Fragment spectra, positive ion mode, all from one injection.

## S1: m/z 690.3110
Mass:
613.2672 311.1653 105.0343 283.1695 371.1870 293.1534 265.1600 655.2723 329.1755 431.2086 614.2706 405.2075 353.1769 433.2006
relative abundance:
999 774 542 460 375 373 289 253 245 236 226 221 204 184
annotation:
[C33H41O11+ loss of C2H7NO2] [C20H23O3+] [C7H5O+] [C19H23O2+] - [C20H21O2+] [C19H21O+] [C35H43O12+ loss of H2O + NH3] [C20H25O4+] - - - - [C27H29O5+]
ID: Ion formula C35H48NO13+; adduct and structure open. Retention time: 333 s.

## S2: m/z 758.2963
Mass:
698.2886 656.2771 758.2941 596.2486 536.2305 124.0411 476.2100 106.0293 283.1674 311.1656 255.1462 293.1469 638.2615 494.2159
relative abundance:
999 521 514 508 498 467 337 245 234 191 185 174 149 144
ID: Not annotated. Retention time: 305 s.

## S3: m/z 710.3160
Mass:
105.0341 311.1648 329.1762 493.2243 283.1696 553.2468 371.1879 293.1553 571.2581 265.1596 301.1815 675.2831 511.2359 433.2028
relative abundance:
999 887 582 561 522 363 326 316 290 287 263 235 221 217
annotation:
[C7H5O+] [C20H23O3+] - - [C19H23O2+] [C31H37O9+ loss of C7H11NO3] - [C20H21O2+] [C31H39O10+ loss of C7H9NO2] [C19H21O+] - [C38H43O11+ loss of H2O + NH3] [C29H35O8+ loss of C9H13NO4] -
ID: Ion formula C38H48NO12+; adduct and structure open. Retention time: 323 s.

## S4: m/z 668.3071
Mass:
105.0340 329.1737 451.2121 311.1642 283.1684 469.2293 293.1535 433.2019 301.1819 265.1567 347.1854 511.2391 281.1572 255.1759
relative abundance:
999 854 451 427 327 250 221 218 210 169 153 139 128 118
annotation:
[C7H5O+] [C20H25O4+] - [C20H23O3+] [C19H23O2+] - [C20H21O2+] - - [C19H21O+] [C20H27O5+] - [C12H25O7+] [C18H23O+]
ID: Ion formula C36H46NO11+; adduct and structure open. Retention time: 301 s.

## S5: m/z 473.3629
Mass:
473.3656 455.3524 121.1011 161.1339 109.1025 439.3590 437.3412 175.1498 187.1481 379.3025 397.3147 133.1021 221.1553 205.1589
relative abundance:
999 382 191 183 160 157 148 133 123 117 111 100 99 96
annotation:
[precursor] [C30H47O3+ loss of H2O] - [C12H17+] [C8H13+] - [C30H45O2+ loss of 2 H2O] [C13H19+] [C14H19+] [C27H39O+ loss of C3H10O3] - - [C14H21O2+] [C14H21O+]
ID: Ion formula C30H49O4+; adduct and structure open. Retention time: 318 s.

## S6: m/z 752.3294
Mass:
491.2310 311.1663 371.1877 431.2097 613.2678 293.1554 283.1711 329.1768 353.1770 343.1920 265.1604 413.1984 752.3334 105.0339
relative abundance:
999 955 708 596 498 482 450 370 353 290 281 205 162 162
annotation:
[C26H35O9+] - - - [C33H41O11+ loss of C7H9NO2] - [C19H23O2+] - - - [C19H21O+] - [precursor] [C7H5O+]
ID: Ion formula C40H50NO13+; adduct and structure open. Retention time: 306 s.

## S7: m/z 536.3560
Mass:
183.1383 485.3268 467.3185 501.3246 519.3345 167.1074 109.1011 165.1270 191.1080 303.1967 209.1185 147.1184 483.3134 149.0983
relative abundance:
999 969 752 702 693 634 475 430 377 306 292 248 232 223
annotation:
[C11H19O2+] - - [C30H45O6+ loss of H2O + NH3] [C30H47O7+ loss of NH3] [C10H15O2+] [C8H13+] [C11H17O+] [C12H15O2+] [C19H27O3+] [C12H17O3+] [C11H15+] [C30H43O5+ loss of 2 H2O + NH3] -
ID: Ion formula C30H50NO7+; adduct and structure open. Retention time: 330 s.

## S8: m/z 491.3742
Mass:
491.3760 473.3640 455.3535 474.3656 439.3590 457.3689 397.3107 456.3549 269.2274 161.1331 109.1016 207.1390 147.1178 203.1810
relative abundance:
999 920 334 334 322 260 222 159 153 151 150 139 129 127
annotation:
[precursor] [C30H49O4+ loss of H2O] [C30H47O3+ loss of 2 H2O] - - - [C27H41O2+ loss of C3H10O3] - [C20H29+] [C12H17+] [C8H13+] [C13H19O2+] [C11H15+] [C15H23+]
ID: Tentative composition C30H51O5+. Retention time: 332 s.

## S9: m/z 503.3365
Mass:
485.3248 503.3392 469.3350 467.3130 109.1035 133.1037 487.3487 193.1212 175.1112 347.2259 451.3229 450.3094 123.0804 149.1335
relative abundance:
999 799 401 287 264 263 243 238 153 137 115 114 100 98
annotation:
[C30H45O5+ loss of H2O] [precursor] - [C30H43O4+ loss of 2 H2O] - - - [C12H17O2+] [C12H15O+] - - - [C8H11O+] [C11H17+]
ID: Ion formula C30H47O6+; adduct and structure open. Retention time: 303 s.

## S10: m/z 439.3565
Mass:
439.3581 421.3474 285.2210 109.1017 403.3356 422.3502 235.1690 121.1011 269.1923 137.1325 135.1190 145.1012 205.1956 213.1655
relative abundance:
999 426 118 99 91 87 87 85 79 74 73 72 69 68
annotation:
[precursor] [C30H45O+ loss of H2O] [C20H29O+ loss of C10H18O] [C8H13+] [C30H43+ loss of 2 H2O] - [C15H23O2+] - [C19H25O+ loss of C11H22O] [C10H17+] - [C11H13+] [C15H25+] [C16H21+]
ID: Tentative composition C30H47O2+. Retention time: 300 s.

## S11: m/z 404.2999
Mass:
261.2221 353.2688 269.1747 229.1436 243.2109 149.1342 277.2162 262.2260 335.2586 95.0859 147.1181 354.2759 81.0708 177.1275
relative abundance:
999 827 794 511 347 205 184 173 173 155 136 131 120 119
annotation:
[C18H29O+ loss of C3H13NO5] - - [C12H21O4+ loss of C9H21NO2] [C18H27+ loss of C3H15NO6] - [C18H29O2+ loss of C3H13NO4] - - [C7H11+] [C11H15+] - [C6H9+] [C12H17O+]
ID: Likely formula C21H38O6 ([M+NH4]+, ion C21H42NO6+). Retention time: 311 s.

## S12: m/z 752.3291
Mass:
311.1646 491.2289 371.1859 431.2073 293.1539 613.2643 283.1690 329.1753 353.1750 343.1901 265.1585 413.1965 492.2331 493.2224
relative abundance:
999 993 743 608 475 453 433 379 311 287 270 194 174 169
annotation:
[C20H23O3+] [C26H35O9+] [C22H27O5+] - [C20H21O2+] [C33H41O11+ loss of C7H9NO2] [C19H23O2+] [C20H25O4+] [C22H25O4+] [C21H27O4+] [C19H21O+] - - -
ID: Likely formula C40H46O13 ([M+NH4]+, ion C40H50NO13+). Retention time: 292 s.

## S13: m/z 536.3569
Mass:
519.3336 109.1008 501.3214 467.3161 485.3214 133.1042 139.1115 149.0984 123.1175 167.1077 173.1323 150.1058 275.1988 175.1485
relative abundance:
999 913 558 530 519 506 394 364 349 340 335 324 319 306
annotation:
[C30H47O7+ loss of NH3] [C8H13+] [C30H45O6+ loss of H2O + NH3] - - - [C9H15O+] - [C9H15+] [C10H15O2+] [C13H17+] - [C18H27O2+] [C13H19+]
ID: Likely formula C30H46O7 ([M+NH4]+, ion C30H50NO7+). Retention time: 299 s.

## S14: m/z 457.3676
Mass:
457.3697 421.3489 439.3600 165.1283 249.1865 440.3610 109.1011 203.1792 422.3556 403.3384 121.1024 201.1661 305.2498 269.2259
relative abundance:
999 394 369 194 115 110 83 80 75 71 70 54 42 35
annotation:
[precursor] [C30H45O+ loss of 2 H2O] [C30H47O2+ loss of H2O] [C11H17O+] [C16H25O2+] - [C8H13+] [C15H23+] - [C30H43+ loss of 3 H2O] - - [C20H33O2+ loss of C10H16O] [C20H29+ loss of C10H20O3]
ID: Ion formula C30H49O3+; adduct and structure open. Retention time: 304 s.

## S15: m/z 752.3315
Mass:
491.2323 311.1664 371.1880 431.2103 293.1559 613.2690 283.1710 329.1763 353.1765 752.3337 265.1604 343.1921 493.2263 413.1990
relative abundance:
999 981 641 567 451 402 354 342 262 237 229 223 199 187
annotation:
- - - - - [C33H41O11+ loss of C7H9NO2] [C19H23O2+] - - [precursor] [C19H21O+] - - -
ID: Ion formula C40H50NO13+; adduct and structure open. Retention time: 321 s.

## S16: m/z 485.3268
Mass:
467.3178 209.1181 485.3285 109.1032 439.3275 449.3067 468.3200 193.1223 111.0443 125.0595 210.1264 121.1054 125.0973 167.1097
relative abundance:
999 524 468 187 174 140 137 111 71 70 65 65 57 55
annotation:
[C30H43O4+ loss of H2O] [C12H17O3+] [precursor] - - [C30H41O3+ loss of 2 H2O] - [C12H17O2+] [C6H7O2+] [C7H9O2+] - - [C8H13O+] -
ID: Ion formula C30H45O5+; adduct and structure open. Retention time: 310 s.

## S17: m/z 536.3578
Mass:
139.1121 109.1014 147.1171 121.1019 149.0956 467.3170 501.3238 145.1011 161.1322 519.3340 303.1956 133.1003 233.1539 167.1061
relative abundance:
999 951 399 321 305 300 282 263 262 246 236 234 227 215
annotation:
[C9H15O+] [C8H13+] [C11H15+] - [C10H13O+] - [C30H45O6+ loss of H2O + NH3] [C11H13+] [C12H17+] [C30H47O7+ loss of NH3] [C19H27O3+] - [C15H21O2+] [C10H15O2+]
ID: Likely formula C30H46O7 ([M+NH4]+, ion C30H50NO7+). Retention time: 291 s.

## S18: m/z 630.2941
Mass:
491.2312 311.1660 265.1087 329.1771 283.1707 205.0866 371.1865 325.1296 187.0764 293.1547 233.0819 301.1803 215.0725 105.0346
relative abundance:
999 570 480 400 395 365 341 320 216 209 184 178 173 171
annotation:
[C26H35O9+ loss of C7H9NO2] - - - [C19H23O2+] [C12H13O3+] - [C16H21O7+] [C12H11O2+] [C20H21O2+] [C13H13O4+] [C19H25O3+] - [C7H5O+]
ID: Ion formula C33H44NO11+; adduct and structure open. Retention time: 302 s.

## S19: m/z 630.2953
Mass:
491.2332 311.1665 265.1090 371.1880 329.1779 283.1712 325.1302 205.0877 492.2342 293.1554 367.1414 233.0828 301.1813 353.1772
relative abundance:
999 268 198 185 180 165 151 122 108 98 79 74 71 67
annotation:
- - - - - - - - - - - - [C19H25O3+] -
ID: Ion formula C33H44NO11+; adduct and structure open. Class: Prenol lipids. Retention time: 306 s.

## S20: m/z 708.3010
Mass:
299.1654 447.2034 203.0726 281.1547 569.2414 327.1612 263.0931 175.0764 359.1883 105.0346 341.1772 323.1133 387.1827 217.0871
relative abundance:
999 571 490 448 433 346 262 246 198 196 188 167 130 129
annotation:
[C19H23O3+] [C24H31O8+] - [C19H21O2+] [C31H37O10+ loss of C7H9NO2] - - [C11H11O2+] - [C7H5O+] - [C16H19O7+] - [C13H13O3+]
ID: Ion formula C38H46NO12+; adduct and structure open. Retention time: 309 s.

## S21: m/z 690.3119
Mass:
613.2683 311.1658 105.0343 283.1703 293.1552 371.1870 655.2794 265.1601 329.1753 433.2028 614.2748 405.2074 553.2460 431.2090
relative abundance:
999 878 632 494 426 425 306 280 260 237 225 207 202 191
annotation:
[C33H41O11+ loss of C2H7NO2] - [C7H5O+] [C19H23O2+] [C20H21O2+] - [C35H43O12+ loss of H2O + NH3] [C19H21O+] [C20H25O4+] - [C29H44NO13+ loss of C6H4] - [C31H37O9+ loss of C4H11NO4] -
ID: Ion formula C35H48NO13+; adduct and structure open. Retention time: 307 s.

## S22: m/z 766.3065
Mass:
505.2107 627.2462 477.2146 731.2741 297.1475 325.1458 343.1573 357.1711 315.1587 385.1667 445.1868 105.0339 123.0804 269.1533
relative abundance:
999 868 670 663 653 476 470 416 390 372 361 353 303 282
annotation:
[C26H33O10+] [C33H39O12+ loss of C7H9NO2] - [C40H43O13+ loss of H2O + NH3] [C19H21O3+] - - - [C19H23O4+] - - [C7H5O+] [C8H11O+] [C18H21O2+]
ID: Ion formula C40H48NO14+; adduct and structure open. Retention time: 331 s.

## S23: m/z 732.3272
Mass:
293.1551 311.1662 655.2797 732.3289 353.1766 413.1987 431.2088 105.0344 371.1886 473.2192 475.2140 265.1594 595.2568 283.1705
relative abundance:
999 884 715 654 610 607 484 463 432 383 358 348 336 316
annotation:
[C20H21O2+] - [C35H43O12+ loss of C2H7NO2] [precursor] - - - [C7H5O+] - - - [C19H21O+] [C33H39O10+ loss of C4H11NO4] [C19H23O2+]
ID: Ion formula C37H50NO14+; adduct and structure open. Retention time: 302 s.

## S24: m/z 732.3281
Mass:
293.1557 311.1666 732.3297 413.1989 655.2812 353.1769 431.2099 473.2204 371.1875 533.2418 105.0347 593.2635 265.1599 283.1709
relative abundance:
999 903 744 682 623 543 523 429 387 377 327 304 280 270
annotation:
- - [precursor] - - - - - - [C28H37O10+ loss of C9H13NO4] [C7H5O+] [C30H41O12+ loss of C7H9NO2] [C19H21O+] [C19H23O2+]
ID: Ion formula C37H50NO14+; adduct and structure open. Retention time: 317 s.

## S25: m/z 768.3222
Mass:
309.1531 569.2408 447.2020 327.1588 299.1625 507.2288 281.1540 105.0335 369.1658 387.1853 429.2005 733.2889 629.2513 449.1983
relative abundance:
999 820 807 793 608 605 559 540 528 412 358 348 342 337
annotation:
[C13H25O8+] [C31H37O10+ loss of C9H13NO4] - [C20H23O4+] [C19H23O3+] - [C19H21O2+] [C7H5O+] - [C15H31O11+] - [C40H45O13+ loss of H2O + NH3] [C33H41O12+ loss of C7H9NO2] -
ID: Ion formula C40H50NO14+; adduct and structure open. Retention time: 298 s.

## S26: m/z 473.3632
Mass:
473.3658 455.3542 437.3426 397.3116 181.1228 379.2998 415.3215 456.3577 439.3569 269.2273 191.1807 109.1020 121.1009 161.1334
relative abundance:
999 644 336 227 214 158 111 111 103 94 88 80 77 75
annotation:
[precursor] [C30H47O3+ loss of H2O] [C30H45O2+ loss of 2 H2O] [C27H41O2+ loss of C3H8O2] [C11H17O2+] [C27H39O+ loss of C3H10O3] [C27H43O3+ loss of C3H6O] - - [C20H29+] [C14H23+] [C8H13+] - [C12H17+]
ID: Ion formula C30H49O4+; adduct and structure open. Retention time: 329 s.

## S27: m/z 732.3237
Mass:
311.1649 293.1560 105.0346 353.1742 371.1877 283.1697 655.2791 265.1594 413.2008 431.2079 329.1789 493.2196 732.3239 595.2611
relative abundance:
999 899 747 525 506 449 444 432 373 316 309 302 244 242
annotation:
[C20H23O3+] - [C7H5O+] [C22H25O4+] - [C19H23O2+] [C35H43O12+ loss of C2H7NO2] [C19H21O+] [C17H33O11+] - [C13H29O9+] [C29H33O7+] [precursor] -
ID: Ion formula C37H50NO14+; adduct and structure open. Retention time: 327 s.

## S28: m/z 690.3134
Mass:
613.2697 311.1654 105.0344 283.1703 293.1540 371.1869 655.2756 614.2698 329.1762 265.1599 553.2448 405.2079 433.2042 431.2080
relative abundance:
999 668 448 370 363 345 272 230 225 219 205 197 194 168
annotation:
- [C20H23O3+] [C7H5O+] [C19H23O2+] [C20H21O2+] - [C35H43O12+ loss of H2O + NH3] - - [C19H21O+] [C31H37O9+ loss of C4H11NO4] - - -
ID: Ion formula C35H48NO13+; adduct and structure open. Retention time: 327 s.

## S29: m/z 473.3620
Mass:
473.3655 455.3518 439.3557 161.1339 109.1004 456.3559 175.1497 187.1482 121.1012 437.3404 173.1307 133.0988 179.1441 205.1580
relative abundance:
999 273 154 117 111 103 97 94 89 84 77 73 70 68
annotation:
[precursor] [C30H47O3+ loss of H2O] - [C12H17+] [C8H13+] - [C13H19+] [C14H19+] - [C30H45O2+ loss of 2 H2O] [C13H17+] - [C12H19O+] [C14H21O+]
ID: Ion formula C30H49O4+; adduct and structure open. Retention time: 298 s.

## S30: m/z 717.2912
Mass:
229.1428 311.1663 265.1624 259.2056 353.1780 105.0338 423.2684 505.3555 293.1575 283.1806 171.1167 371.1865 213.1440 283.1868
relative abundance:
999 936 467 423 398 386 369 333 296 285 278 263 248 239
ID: No annotation. Retention time: 324 s.

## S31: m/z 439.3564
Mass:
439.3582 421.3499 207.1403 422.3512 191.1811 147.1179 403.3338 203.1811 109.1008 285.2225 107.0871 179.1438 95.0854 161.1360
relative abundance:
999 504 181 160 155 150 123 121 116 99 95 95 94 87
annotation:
[precursor] [C30H45O+ loss of H2O] - - [C14H23+] [C11H15+] [C30H43+ loss of 2 H2O] [C15H23+] [C8H13+] [C20H29O+ loss of C10H18O] [C8H11+] [C12H19O+] [C7H11+] -
ID: Ion formula C30H47O2+; adduct and structure open. Retention time: 333 s.

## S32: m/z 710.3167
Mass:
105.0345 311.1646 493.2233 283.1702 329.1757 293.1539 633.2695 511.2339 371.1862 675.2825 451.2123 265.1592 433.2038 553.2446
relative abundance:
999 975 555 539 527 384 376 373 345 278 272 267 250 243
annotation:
[C7H5O+] [C20H23O3+] - [C19H23O2+] [C20H25O4+] [C20H21O2+] [C36H41O10+ loss of C2H7NO2] [C29H35O8+ loss of C9H13NO4] - [C38H43O11+ loss of H2O + NH3] - [C19H21O+] - [C31H37O9+ loss of C7H11NO3]
ID: Likely formula C38H44O12 ([M+NH4]+, ion C38H48NO12+). Retention time: 330 s.

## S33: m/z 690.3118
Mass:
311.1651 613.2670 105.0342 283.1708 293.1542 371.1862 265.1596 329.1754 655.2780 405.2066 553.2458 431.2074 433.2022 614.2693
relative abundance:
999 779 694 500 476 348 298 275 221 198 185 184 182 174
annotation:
[C20H23O3+] [C33H41O11+ loss of C2H7NO2] [C7H5O+] [C19H23O2+] [C20H21O2+] - [C19H21O+] [C20H25O4+] [C35H43O12+ loss of H2O + NH3] - [C31H37O9+ loss of C4H11NO4] - - -
ID: Likely formula C35H44O13 ([M+NH4]+, ion C35H48NO13+). Retention time: 322 s.

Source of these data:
Organism or sample type: Euphorbia cyparissias
Mass spectrometer: Maxis II q-TOF
Preparation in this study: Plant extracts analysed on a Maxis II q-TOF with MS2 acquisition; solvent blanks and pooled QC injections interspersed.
Title: Various plant parts
Keywords: Euphorbia, LC-MS
